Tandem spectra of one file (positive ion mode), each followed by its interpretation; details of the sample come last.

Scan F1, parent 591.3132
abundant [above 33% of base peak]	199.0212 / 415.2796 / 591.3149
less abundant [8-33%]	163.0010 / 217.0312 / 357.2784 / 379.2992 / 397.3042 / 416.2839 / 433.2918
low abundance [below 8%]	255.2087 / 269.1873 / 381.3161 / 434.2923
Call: Formula C30H48O10, ion [M+Na]+. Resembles 23-carboxy-7-hydroxy-24-norcholan-3-yl b-D-glucopyranosiduronic acid (O=C(O)CCC(C)C1CCC2C3C(O)CC4CC(OC5OC(C(=O)O)C(O)C(O)C5O)CCC4(C)C3CCC12C) but not peak for peak; possibly an isomer. Class: Steroids and steroid derivatives. Retention time: 5.0 min.
Peaks: m/z 591.3149 C30H48NaO10+ precursor | m/z 415.2796 C24H40NaO4+ | m/z 357.2784 C24H37O2+ | m/z 217.0312 C6H10NaO7+ | m/z 199.0212 C6H8NaO6+

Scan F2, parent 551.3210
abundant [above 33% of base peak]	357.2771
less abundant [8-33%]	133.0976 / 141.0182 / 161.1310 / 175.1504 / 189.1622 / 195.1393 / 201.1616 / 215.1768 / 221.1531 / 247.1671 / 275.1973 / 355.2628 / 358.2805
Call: The ion is C30H47O9+. Another ion of the same compound would help confirm this. Retention time: 5.0 min.
Peaks: m/z 357.2771 C24H37O2+ | m/z 355.2628 C24H35O2+ | m/z 247.1671 C16H23O2+ | m/z 221.1531 C14H21O2+ | m/z 201.1616 C15H21+ | m/z 189.1622 C14H21+ | m/z 161.1310 C12H17+ | m/z 141.0182 C6H5O4+

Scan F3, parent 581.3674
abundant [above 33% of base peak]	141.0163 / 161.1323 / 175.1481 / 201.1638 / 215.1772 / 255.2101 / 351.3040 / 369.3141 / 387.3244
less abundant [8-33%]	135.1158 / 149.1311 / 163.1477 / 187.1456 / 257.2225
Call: Formula only (level 4): ion C32H53O9+; adduct uncertain. Retention time: 5.0 min.
Peaks: m/z 387.3244 C26H43O2+ | m/z 369.3141 C26H41O+ | m/z 351.3040 C26H39+ | m/z 255.2101 C19H27+ | m/z 215.1772 C16H23+ | m/z 201.1638 C15H21+ | m/z 175.1481 C13H19+ | m/z 163.1477 C12H19+ | m/z 161.1323 C12H17+ | m/z 149.1311 C11H17+ | m/z 135.1158 C10H15+

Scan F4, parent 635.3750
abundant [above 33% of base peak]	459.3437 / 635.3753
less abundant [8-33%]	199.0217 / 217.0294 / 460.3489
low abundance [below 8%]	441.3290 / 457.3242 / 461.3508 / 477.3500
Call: Likely formula C33H56O10 ([M+Na]+, ion C33H56NaO10+). Likely class: Steroids and steroid derivatives. Retention time: 5.1 min.
Chance of each structure for C33H56O10 [M+Na]+: cholestane-3,7,12,25-tetrol-3-glucuronide, CC(CCCC(C)(C)O)C1CCC2C3C(O)CC4CC(OC5OC(C(=O)O)C(O)C(O)C5O)CCC4(C)C3CC(O)C12C (0.17) | CC(C)CC(CC(C)C1CCC2C3C(O)CC4CC(O)CCC4(C)C3CC(O)C12C)OC1OC(C(=O)O)C(O)C(O)C1O (0.03) | not listed (0.80)
Peaks: m/z 635.3753 C33H56NaO10+ precursor | m/z 477.3500 C27H50NaO5+ | m/z 457.3242 C27H46NaO4+ | m/z 199.0217 C8H7O6+

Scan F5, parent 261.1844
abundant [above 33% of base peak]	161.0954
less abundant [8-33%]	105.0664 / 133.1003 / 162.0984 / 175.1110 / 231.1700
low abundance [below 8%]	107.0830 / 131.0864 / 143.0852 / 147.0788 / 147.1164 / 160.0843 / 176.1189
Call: The ion is C17H25O2+. Retention time: 5.9 min.
Peaks: m/z 175.1110 C12H15O+ | m/z 161.0954 C11H13O+ | m/z 147.1164 C11H15+ | m/z 147.0788 C10H11O+ | m/z 143.0852 C11H11+ | m/z 133.1003 C10H13+

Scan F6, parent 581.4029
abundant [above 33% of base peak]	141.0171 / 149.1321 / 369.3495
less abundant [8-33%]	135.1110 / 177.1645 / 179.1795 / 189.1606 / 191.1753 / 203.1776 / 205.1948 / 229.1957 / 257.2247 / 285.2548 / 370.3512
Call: The ion is C33H57O8+. Retention time: 6.2 min.
Peaks: m/z 369.3495 C27H45+ | m/z 285.2548 C21H33+ | m/z 257.2247 C19H29+ | m/z 205.1948 C15H25+ | m/z 203.1776 C15H23+ | m/z 179.1795 C13H23+ | m/z 149.1321 C11H17+ | m/z 141.0171 C6H5O4+

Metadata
Source given for the study: animalia
Mass spectrometer: maXis
Preparation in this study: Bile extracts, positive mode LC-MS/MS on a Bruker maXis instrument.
Material: bile
Method: positive mode LC-MS/MS, maXis
Dataset: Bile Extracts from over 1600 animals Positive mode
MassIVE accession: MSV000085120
